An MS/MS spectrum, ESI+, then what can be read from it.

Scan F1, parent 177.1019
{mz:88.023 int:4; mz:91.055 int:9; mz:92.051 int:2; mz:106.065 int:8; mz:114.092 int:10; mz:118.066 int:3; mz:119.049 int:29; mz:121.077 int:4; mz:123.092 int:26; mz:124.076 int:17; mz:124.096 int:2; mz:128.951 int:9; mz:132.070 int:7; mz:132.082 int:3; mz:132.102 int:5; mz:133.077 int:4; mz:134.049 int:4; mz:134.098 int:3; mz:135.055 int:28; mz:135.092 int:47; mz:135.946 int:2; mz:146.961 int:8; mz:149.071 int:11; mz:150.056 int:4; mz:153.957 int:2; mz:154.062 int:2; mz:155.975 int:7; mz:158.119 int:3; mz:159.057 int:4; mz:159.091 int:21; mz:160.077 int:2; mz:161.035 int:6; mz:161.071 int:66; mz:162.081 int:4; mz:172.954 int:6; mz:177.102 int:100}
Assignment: Best ion formula, uncertain: C10H13N2O+. Confidence 0.85. RT = 0.5 min

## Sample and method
Species: Homo sapiens
MS platform: Q Exactive
Study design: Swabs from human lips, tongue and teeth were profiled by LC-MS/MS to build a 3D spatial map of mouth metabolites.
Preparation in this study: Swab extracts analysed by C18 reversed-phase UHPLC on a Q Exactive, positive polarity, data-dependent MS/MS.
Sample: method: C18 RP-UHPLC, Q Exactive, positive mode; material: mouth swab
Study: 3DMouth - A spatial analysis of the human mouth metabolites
